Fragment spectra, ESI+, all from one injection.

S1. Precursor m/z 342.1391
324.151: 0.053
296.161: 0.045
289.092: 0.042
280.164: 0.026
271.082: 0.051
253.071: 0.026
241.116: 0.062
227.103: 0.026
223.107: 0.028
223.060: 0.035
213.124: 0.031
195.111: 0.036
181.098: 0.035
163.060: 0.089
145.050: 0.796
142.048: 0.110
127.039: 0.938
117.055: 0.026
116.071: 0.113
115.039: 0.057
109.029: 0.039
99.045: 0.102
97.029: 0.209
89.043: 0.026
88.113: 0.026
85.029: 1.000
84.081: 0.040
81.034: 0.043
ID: Ion C12H24NO10+, likely [M+NH4]+ of C12H20O10; structure open. Estimated probability 0.98. It comes off at 47 s.
Possible structures for C12H20O10 [M+NH4]+ (probability): bis-fructose 2',1:2,1'-dianhydride, OCC1OC2(COC3(CO2)OC(CO)C(O)C3O)C(O)C1O, p=0.11 | OCC1OC(O)C(O)C(O)C1OC1OC2COC(C2O)C1O, p=0.10 | OCC1OC2OCC3(OCC(O)C(O)C3O)OC2C(O)C1O, p=0.10 | OCC1OC2OC3C(OC(CO)C(O)C3O)OC2C(O)C1O, p=0.10 | OCC1OC2OCC3(OC(CO)C(O)C3O)OC2C(O)C1O, p=0.09 | none of these, p=0.50
Fragment ions: 81.034 = C5H5O+ | 85.029 = C4H5O2+ | 97.029 = C5H5O2+ | 99.045 = C5H7O2+ | 115.039 = C5H7O3+ | 127.039 = C6H7O3+ | 145.050 = C6H9O4+ | 163.060 = C6H11O5+ | 271.082 = C12H15O7+ (loss of H9NO3) | 289.092 = C12H17O8+ (loss of 2 H2O + NH3)

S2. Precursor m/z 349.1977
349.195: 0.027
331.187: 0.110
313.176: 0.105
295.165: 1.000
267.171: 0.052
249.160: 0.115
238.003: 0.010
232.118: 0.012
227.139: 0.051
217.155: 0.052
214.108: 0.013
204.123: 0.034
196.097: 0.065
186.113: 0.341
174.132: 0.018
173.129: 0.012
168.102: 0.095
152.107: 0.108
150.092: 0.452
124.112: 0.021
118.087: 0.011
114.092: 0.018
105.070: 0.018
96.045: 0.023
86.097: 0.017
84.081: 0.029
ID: Ion C15H29N2O7+, likely [M+H]+ of C15H28N2O7; structure open. Likely class: Carboxylic acids and derivatives. Estimated probability 0.91. It comes off at 47 s.
Fragment ions: 150.092 = C9H12NO+ | 152.107 = C9H14NO+ | 168.102 = C9H14NO2+ | 186.113 = C9H16NO3+ | 217.155 = C10H21N2O3+ | 227.139 = C11H19N2O3+ | 249.160 = C14H21N2O2+ | 267.171 = C14H23N2O3+ (loss of CH6O4) | 295.165 = C15H23N2O4+ (loss of 3 H2O) | 313.176 = C15H25N2O5+ (loss of 2 H2O) | 331.187 = C15H27N2O6+ (loss of H2O) | 349.195 = precursor

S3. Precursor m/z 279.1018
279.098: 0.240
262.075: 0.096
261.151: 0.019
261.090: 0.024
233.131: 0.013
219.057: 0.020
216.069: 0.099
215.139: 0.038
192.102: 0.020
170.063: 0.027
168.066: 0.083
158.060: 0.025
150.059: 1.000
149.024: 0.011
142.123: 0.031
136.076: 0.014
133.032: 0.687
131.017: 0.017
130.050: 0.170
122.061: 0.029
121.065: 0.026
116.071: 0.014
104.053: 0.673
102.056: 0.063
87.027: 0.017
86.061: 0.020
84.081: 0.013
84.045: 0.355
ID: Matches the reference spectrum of gamma-Glutamylmethionine. Formula C10H18N2O5S, ion [M+H]+, structure CSCCC(NC(=O)CCC(N)C(=O)O)C(=O)O. No standard was run, so an isomer is possible. It comes off at 48 s.
Fragment ions: 84.045 = C4H6NO+ | 86.061 = C4H8NO+ | 87.027 = C4H7S+ | 102.056 = C4H8NO2+ from *CCC(N)C(=O)O | 104.053 = C4H10NS+ | 122.061 = C7H8NO+ | 130.050 = C5H8NO3+ from *C(=O)CCC(N)C(=O)O | 131.017 = C5H7O2S+ | 133.032 = C5H9O2S+ from *C(CCSC)C(=O)O | 150.059 = C5H12NO2S+ from *NC(CCSC)C(=O)O | 168.066 = C8H10NO3+ | 170.063 = C8H12NOS+ | 216.069 = C9H14NO3S+ (loss of CH5NO2) | 261.090 = C10H17N2O4S+ (loss of H2O) | 262.075 = C10H16NO5S+ (loss of NH3)

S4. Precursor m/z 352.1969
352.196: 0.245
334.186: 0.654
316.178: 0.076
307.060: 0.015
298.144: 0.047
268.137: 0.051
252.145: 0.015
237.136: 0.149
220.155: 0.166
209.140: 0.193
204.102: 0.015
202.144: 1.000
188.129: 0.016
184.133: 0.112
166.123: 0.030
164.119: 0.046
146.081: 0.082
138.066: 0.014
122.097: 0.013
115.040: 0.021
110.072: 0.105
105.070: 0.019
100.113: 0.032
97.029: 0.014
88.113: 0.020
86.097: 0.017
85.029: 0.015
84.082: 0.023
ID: Ion C15H30NO8+, likely [M+H]+ of C15H29NO8; structure open. Estimated probability 0.95. It comes off at 50 s.
Fragment ions: 146.081 = C6H12NO3+ | 184.133 = C10H18NO2+ | 202.144 = C10H20NO3+ | 209.140 = C9H21O5+ | 220.155 = C10H22NO4+ | 237.136 = C13H19NO3+• | 316.178 = C15H26NO6+ (loss of 2 H2O) | 334.186 = C15H28NO7+ (loss of H2O) | 352.196 = precursor

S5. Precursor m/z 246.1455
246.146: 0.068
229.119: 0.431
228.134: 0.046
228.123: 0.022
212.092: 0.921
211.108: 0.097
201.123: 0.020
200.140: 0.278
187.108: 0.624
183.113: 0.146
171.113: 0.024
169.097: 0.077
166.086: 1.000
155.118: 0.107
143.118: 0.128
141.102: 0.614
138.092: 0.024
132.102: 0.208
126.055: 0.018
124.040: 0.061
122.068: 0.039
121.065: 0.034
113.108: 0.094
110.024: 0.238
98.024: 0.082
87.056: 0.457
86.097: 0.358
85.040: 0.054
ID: Ion C10H20N3O4+, likely [M+H]+ of C10H19N3O4; structure open. Estimated probability 0.98. It comes off at 51 s.
Possible structures for C10H19N3O4 [M+H]+ (probability): Asparaginyl-Isoleucine, CCC(C)C(NC(=O)C(N)CC(N)=O)C(=O)O, p=0.18 | Asn-Leu, CC(C)CC(NC(=O)C(N)CC(N)=O)C(=O)O, p=0.04 | none of these, p=0.78
Fragment ions: 85.040 = C3H5N2O+ | 86.097 = C5H12N+ | 87.056 = C3H7N2O+ | 98.024 = C4H4NO2+ | 110.024 = C5H4NO2+ | 113.108 = C6H13N2+ | 124.040 = C6H6NO2+ | 132.102 = C6H14NO2+ | 141.102 = C7H13N2O+ | 143.118 = C7H15N2O+ | 155.118 = C8H15N2O+ (loss of C2H5NO3) | 166.086 = C9H12NO2+ (loss of CH8N2O2) | 169.097 = C8H13N2O2+ (loss of C2H7NO2) | 183.113 = C9H15N2O2+ (loss of CH5NO2) | 187.108 = C8H15N2O3+ (loss of C2H5NO) | 200.140 = C9H18N3O2+ (loss of CH2O2) | 211.108 = C10H15N2O3+ (loss of H2O + NH3) | 228.134 = C10H18N3O3+ (loss of H2O) | 229.119 = C10H17N2O4+ (loss of NH3) | 246.146 = precursor

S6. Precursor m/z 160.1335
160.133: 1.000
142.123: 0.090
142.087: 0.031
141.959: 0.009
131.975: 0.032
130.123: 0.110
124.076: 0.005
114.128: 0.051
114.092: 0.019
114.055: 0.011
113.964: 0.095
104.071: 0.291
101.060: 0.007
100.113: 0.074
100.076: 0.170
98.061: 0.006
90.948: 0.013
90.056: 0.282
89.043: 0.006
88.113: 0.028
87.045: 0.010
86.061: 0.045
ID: The ion is C8H18NO2+. Estimated probability 1.00. It comes off at 52 s.
Fragment ions: 86.061 = C4H8NO+ (loss of C4H10O) | 88.113 = C5H14N+ (loss of C3H4O2) | 90.056 = C3H8NO2+ (loss of C5H10) | 100.076 = C5H10NO+ (loss of C3H8O) | 100.113 = C6H14N+ (loss of C2H4O2) | 104.071 = C4H10NO2+ (loss of C4H8) | 114.092 = C6H12NO+ (loss of C2H6O) | 114.128 = C7H16N+ (loss of CH2O2) | 130.123 = C7H16NO+ (loss of CH2O) | 142.123 = C8H16NO+ (loss of H2O) | 160.133 = precursor

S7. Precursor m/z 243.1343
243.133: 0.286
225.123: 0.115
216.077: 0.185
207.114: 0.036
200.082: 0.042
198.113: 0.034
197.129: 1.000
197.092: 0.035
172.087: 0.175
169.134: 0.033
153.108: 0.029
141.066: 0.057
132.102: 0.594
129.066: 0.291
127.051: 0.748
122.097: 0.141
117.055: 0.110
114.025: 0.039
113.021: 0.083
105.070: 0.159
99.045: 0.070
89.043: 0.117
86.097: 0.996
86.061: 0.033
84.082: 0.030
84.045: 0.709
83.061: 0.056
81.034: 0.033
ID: The ion is C11H19N2O4+. Likely class: Carboxylic acids and derivatives. Estimated probability 1.00. It comes off at 54 s.
Fragment ions: 83.061 = C4H7N2+ | 84.045 = C4H6NO+ | 86.097 = C5H12N+ | 99.045 = C5H7O2+ | 105.070 = C8H9+ | 117.055 = C5H9O3+ | 122.097 = C8H12N+ | 127.051 = C5H7N2O2+ | 129.066 = C5H9N2O2+ | 132.102 = C6H14NO2+ | 141.066 = C6H9N2O2+ | 197.129 = C10H17N2O2+ (loss of CH2O2) | 225.123 = C11H17N2O3+ (loss of H2O) | 243.133 = precursor

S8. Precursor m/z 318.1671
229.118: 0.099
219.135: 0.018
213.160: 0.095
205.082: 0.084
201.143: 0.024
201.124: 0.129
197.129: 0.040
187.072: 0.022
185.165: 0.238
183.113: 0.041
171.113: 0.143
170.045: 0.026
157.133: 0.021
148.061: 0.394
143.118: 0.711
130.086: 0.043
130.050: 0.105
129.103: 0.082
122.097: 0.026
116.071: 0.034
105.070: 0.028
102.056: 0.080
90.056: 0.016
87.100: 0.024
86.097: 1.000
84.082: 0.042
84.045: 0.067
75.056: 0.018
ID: Ion C13H24N3O6+, likely [M+H]+ of C13H23N3O6; structure open. Likely class: Polypeptides. Estimated probability 1.00. It comes off at 56 s.
Possible structures for C13H23N3O6 [M+H]+ (probability): Leu-Gly-Glu, CC(C)CC(N)C(=O)NCC(=O)NC(CCC(=O)O)C(=O)O, p=0.10 | Ile-Gly-Glu, CCC(C)C(N)C(=O)NCC(=O)NC(CCC(=O)O)C(=O)O, p=0.04 | none of these, p=0.86
Fragment ions: 84.045 = C4H6NO+ | 84.082 = C5H10N+ | 86.097 = C5H12N+ | 102.056 = C4H8NO2+ | 129.103 = C6H13N2O+ | 130.050 = C5H8NO3+ | 130.086 = C6H12NO2+ | 143.118 = C7H15N2O+ | 148.061 = C5H10NO4+ | 171.113 = C8H15N2O2+ | 183.113 = C9H15N2O2+ | 185.165 = C10H21N2O+ | 197.129 = C10H17N2O2+ | 201.124 = C9H17N2O3+ | 205.082 = C7H13N2O5+ | 213.160 = C11H21N2O2+ | 229.118 = C10H17N2O4+ (loss of C3H7NO2)

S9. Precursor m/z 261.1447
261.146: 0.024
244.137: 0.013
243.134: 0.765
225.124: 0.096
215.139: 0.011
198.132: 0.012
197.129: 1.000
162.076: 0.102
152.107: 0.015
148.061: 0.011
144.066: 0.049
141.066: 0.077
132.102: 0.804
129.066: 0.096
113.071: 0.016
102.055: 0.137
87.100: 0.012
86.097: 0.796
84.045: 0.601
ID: Ion C11H21N2O5+, likely [M+H]+ of C11H20N2O5; structure open. Likely class: Carboxylic acids and derivatives. Estimated probability 0.97. It comes off at 59 s.
Possible structures for C11H20N2O5 [M+H]+ (probability): glutamylisoleucine, CCC(C)C(NC(=O)C(N)CCC(=O)O)C(=O)O, p=0.43 | Glu-Leu, CC(C)CC(NC(=O)C(N)CCC(=O)O)C(=O)O, p=0.03 | gamma-Glu-Ile, CCC(C)C(NC(=O)CCC(N)C(=O)O)C(=O)O, p=0.03 | none of these, p=0.51
Fragment ions: 84.045 = C4H6NO+ | 86.097 = C5H12N+ | 102.055 = C4H8NO2+ | 129.066 = C5H9N2O2+ | 132.102 = C6H14NO2+ | 141.066 = C6H9N2O2+ | 144.066 = C6H10NO3+ | 162.076 = C6H12NO4+ (loss of C5H9NO) | 197.129 = C10H17N2O2+ (loss of CH2O2 + H2O) | 225.124 = C11H17N2O3+ (loss of 2 H2O) | 243.134 = C11H19N2O4+ (loss of H2O) | 261.146 = precursor

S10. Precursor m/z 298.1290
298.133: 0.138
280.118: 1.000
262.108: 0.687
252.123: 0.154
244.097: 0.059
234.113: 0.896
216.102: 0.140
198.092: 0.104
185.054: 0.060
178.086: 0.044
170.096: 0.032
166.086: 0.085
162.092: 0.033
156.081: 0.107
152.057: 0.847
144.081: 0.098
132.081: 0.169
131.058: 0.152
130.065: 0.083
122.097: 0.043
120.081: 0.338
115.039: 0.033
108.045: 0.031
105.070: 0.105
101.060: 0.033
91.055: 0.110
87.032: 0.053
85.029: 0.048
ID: Ion C14H20NO6+, likely [M+H]+ of C14H19NO6; structure open. Likely class: Carboxylic acids and derivatives. Estimated probability 0.96. It comes off at 62 s.
Possible structures for C14H19NO6 [M+H]+ (probability): O=C(O)C(Cc1ccccc1)NCC1(O)OCC(O)C1O, p=0.24 | O=C(O)C(Cc1ccccc1)NCC(=O)C(O)C(O)CO, p=0.19 | none of these, p=0.57
Fragment ions: 85.029 = C4H5O2+ | 91.055 = C7H7+ | 105.070 = C8H9+ | 120.081 = C8H10N+ | 122.097 = C8H12N+ | 130.065 = C9H8N+ | 132.081 = C9H10N+ | 144.081 = C10H10N+ | 156.081 = C11H10N+ | 166.086 = C9H12NO2+ | 178.086 = C10H12NO2+ | 198.092 = C13H12NO+ | 216.102 = C13H14NO2+ (loss of CH6O4) | 234.113 = C13H16NO3+ (loss of CH2O2 + H2O) | 244.097 = C14H14NO3+ (loss of 3 H2O) | 252.123 = C13H18NO4+ (loss of CH2O2) | 262.108 = C14H16NO4+ (loss of 2 H2O) | 280.118 = C14H18NO5+ (loss of H2O)

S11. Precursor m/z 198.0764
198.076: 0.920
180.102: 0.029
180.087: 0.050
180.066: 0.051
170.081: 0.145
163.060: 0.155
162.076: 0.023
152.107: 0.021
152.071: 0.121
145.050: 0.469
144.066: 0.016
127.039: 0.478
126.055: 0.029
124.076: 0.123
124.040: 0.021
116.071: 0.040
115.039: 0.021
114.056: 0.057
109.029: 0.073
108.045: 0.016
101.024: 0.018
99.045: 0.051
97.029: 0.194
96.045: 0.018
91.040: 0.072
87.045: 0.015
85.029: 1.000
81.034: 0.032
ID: Formula only (level 4): ion C9H12NO4+; adduct uncertain. It comes off at 62 s.
Fragment ions: 85.029 = C4H5O2+ | 91.040 = C3H7O3+ | 97.029 = C5H5O2+ | 99.045 = C5H7O2+ (loss of C4H5NO2) | 109.029 = C6H5O2+ (loss of C3H7NO2) | 114.056 = C5H8NO2+ (loss of C4H4O2) | 124.076 = C7H10NO+ (loss of C2H2O3) | 127.039 = C6H7O3+ (loss of C3H5NO) | 145.050 = C6H9O4+ (loss of C3H3N) | 152.071 = C8H10NO2+ (loss of CH2O2) | 170.081 = C8H12NO3+ (loss of CO) | 180.066 = C9H10NO3+ (loss of H2O) | 198.076 = precursor

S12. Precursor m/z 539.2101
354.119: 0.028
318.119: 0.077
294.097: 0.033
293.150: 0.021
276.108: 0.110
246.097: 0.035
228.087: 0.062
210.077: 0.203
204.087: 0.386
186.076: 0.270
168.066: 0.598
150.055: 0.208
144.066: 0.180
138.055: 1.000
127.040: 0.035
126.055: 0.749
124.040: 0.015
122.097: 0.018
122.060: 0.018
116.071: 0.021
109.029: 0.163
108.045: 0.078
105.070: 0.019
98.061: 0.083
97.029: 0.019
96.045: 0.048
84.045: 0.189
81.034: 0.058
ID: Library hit: (NAG)(DAM)-None; C21H34N2O14; [M+H]+; CC(=O)NC1C(OC2C(COC(C)=O)OC(O)C(NC(C)=O)C2OC(C)C(=O)O)OC(CO)C(O)C1O. Compound class: Organic oxygen compounds > Organooxygen compounds. It comes off at 63 s.
Fragment ions: 84.045 = C4H6NO+ | 108.045 = C6H6NO+ | 109.029 = C6H5O2+ | 126.055 = C6H8NO2+ | 138.055 = C7H8NO2+ | 144.066 = C6H10NO3+ | 150.055 = C8H8NO2+ | 168.066 = C8H10NO3+ | 186.076 = C8H12NO4+ | 204.087 = C8H14NO5+ HexNAc oxonium | 210.077 = C10H12NO4+

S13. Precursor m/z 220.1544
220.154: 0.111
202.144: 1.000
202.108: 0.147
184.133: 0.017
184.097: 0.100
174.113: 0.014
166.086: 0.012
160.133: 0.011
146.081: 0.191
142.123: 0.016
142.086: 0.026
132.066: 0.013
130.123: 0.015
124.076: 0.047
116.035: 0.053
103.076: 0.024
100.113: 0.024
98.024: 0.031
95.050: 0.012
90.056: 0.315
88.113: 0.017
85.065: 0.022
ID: Ion C10H22NO4+, likely [M+H]+ of C10H21NO4; structure open. Estimated probability 0.99. It comes off at 64 s.
Fragment ions: 90.056 = C3H8NO2+ | 116.035 = C4H6NO3+ | 124.076 = C7H10NO+ (loss of C3H12O3) | 146.081 = C6H12NO3+ (loss of C4H10O) | 202.144 = C10H20NO3+ (loss of H2O) | 220.154 = precursor

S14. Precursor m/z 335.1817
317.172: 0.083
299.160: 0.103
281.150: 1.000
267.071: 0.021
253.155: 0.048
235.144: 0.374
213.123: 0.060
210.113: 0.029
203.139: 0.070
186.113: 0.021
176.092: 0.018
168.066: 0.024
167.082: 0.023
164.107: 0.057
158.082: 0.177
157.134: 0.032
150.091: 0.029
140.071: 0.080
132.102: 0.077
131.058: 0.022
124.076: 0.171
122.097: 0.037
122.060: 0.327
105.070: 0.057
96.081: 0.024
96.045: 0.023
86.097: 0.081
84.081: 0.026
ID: Ion C14H27N2O7+, likely [M+H]+ of C14H26N2O7; structure open. Estimated probability 0.84. It comes off at 67 s.
Fragment ions: 86.097 = C5H12N+ | 105.070 = C8H9+ | 122.060 = C7H8NO+ | 124.076 = C7H10NO+ | 132.102 = C6H14NO2+ | 140.071 = C7H10NO2+ | 158.082 = C7H12NO3+ | 164.107 = C10H14NO+ | 203.139 = C9H19N2O3+ | 213.123 = C10H17N2O3+ | 235.144 = C13H19N2O2+ | 253.155 = C13H21N2O3+ (loss of CH6O4) | 281.150 = C14H21N2O4+ (loss of 3 H2O) | 299.160 = C14H23N2O5+ (loss of 2 H2O) | 317.172 = C14H25N2O6+ (loss of H2O)

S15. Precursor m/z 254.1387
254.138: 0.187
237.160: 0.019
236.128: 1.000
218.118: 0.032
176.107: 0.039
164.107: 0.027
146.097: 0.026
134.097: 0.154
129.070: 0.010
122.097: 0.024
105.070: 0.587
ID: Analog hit: a known compound | OCC(O)C(O)C(O)CNCCc1ccccc1 | [M+H]+ | delta -2.0157 | -H2. That gives C13H19NO4 ([M+H]+). Suggests two fewer hydrogens (one more ring or double bond). It comes off at 69 s.
Fragment ions: 105.070 = C8H9+ | 122.097 = C8H12N+ | 134.097 = C9H12N+ | 146.097 = C10H12N+ | 164.107 = C10H14NO+ (loss of C3H6O3) | 218.118 = C13H16NO2+ (loss of 2 H2O) | 236.128 = C13H18NO3+ (loss of H2O) | 254.138 = precursor

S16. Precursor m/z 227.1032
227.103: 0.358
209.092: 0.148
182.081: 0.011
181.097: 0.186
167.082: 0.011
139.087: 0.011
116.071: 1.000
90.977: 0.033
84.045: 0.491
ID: Ion C10H15N2O4+, likely [M+H]+ of C10H14N2O4; structure open. Likely class: Carboxylic acids and derivatives. Estimated probability 0.88. It comes off at 73 s.
Possible structures for C10H14N2O4 [M+H]+ (probability): PyroGlu-Pro, O=C1CCC(C(=O)N2CCCC2C(=O)O)N1, p=0.30 | CC1=NC(C(=O)N2CCCC2C(=O)O)CO1, p=0.05 | Cyclo(Pro-Glu), O=C(O)CCC1NC(=O)C2CCCN2C1=O, p=0.03 | none of these, p=0.62
Fragment ions: 84.045 = C4H6NO+ | 116.071 = C5H10NO2+ | 181.097 = C9H13N2O2+ (loss of CH2O2) | 209.092 = C10H13N2O3+ (loss of H2O) | 227.103 = precursor

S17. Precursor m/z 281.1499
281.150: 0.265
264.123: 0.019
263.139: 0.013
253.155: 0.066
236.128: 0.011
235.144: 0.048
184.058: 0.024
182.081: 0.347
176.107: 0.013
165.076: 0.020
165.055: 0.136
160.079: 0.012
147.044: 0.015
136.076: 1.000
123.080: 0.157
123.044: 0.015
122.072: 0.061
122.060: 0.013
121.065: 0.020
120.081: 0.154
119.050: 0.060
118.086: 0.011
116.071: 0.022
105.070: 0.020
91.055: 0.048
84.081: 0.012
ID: The ion is C14H21N2O4+. Likely class: Carboxylic acids and derivatives. Estimated probability 1.00. It comes off at 74 s.
Fragment ions: 91.055 = C7H7+ | 119.050 = C8H7O+ | 120.081 = C8H10N+ | 136.076 = C8H10NO+ | 165.055 = C9H9O3+ | 182.081 = C9H12NO3+ (loss of C5H9NO) | 235.144 = C13H19N2O2+ (loss of CH2O2) | 253.155 = C13H21N2O3+ (loss of CO) | 281.150 = precursor

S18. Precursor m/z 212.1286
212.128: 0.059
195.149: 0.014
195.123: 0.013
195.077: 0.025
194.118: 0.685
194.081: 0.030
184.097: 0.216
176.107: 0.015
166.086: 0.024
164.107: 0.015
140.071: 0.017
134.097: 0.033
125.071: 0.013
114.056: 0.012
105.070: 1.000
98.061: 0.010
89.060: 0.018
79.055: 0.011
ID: Ion C11H18NO3+, likely [M+H]+ of C11H17NO3; structure open. Estimated probability 0.89. It comes off at 74 s.
Fragment ions: 105.070 = C8H9+ | 184.097 = C9H14NO3+ (loss of C2H4) | 194.118 = C11H16NO2+ (loss of H2O) | 212.128 = precursor

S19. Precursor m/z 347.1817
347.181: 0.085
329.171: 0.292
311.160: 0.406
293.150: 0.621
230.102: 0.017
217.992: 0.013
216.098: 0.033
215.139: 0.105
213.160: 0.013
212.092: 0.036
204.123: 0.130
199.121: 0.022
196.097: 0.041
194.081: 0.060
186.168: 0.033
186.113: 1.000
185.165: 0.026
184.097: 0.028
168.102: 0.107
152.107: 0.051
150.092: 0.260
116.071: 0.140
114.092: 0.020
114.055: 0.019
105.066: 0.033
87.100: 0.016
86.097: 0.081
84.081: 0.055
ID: Ion C15H27N2O7+, likely [M+H]+ of C15H26N2O7; structure open. Likely class: Carboxylic acids and derivatives. Estimated probability 0.76. It comes off at 77 s.
Fragment ions: 84.081 = C5H10N+ | 86.097 = C5H12N+ | 116.071 = C5H10NO2+ | 150.092 = C9H12NO+ | 152.107 = C9H14NO+ | 168.102 = C9H14NO2+ | 186.113 = C9H16NO3+ | 196.097 = C10H14NO3+ | 204.123 = C9H18NO4+ | 215.139 = C10H19N2O3+ | 293.150 = C15H21N2O4+ (loss of 3 H2O) | 311.160 = C15H23N2O5+ (loss of 2 H2O) | 329.171 = C15H25N2O6+ (loss of H2O) | 347.181 = precursor

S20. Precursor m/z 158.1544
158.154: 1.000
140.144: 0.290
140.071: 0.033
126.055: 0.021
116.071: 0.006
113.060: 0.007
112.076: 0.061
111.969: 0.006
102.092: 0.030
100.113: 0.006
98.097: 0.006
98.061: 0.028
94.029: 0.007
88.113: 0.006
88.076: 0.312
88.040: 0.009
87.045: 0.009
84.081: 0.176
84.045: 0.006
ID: Ion C9H20NO+, likely [M+H]+ of C9H19NO; structure open. Estimated probability 0.99. It comes off at 77 s.
Possible structures for C9H19NO [M+H]+ (probability): N-pentylbutanamide, CCCCCNC(=O)CCC, p=0.10 | none of these, p=0.90
Fragment ions: 84.081 = C5H10N+ (loss of C4H10O) | 88.076 = C4H10NO+ (loss of C5H10) | 102.092 = C5H12NO+ (loss of C4H8) | 140.144 = C9H18N+ (loss of H2O) | 158.154 = precursor

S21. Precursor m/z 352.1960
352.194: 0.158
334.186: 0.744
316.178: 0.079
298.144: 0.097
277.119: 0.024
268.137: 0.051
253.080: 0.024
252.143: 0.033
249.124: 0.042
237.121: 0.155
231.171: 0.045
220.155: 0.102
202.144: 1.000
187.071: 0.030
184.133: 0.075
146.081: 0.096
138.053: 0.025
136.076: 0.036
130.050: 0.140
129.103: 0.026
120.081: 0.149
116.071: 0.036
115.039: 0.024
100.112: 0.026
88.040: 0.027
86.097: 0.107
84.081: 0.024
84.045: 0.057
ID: Ion C15H30NO8+, likely [M+H]+ of C15H29NO8; structure open. Estimated probability 0.92. It comes off at 77 s.
Fragment ions: 84.045 = C4H6NO+ | 86.097 = C5H12N+ | 120.081 = C8H10N+ | 130.050 = C5H8NO3+ | 146.081 = C6H12NO3+ | 184.133 = C10H18NO2+ | 202.144 = C10H20NO3+ | 220.155 = C10H22NO4+ | 316.178 = C15H26NO6+ (loss of 2 H2O) | 334.186 = C15H28NO7+ (loss of H2O) | 352.194 = precursor

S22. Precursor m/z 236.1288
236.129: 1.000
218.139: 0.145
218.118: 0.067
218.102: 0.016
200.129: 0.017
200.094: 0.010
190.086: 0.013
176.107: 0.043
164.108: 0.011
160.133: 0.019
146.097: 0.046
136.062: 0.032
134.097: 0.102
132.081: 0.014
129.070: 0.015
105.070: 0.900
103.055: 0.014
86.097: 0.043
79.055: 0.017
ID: The ion is C13H18NO3+. Estimated probability 0.99. It comes off at 81 s.
Fragment ions: 86.097 = C5H12N+ | 105.070 = C8H9+ | 134.097 = C9H12N+ | 146.097 = C10H12N+ (loss of C3H6O3) | 176.107 = C11H14NO+ (loss of C2H4O2) | 218.118 = C13H16NO2+ (loss of H2O) | 236.129 = precursor

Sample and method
Organism: Mus musculus
Mass spectrometer: Q Exactive
Preparation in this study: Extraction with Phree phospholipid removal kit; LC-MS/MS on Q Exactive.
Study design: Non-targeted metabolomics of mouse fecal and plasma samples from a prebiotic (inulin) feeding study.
Extract: Phree phospholipid removal kit
Treatment: inulin prebiotic
Material: feces
Study: Plasma and Fecal Samples
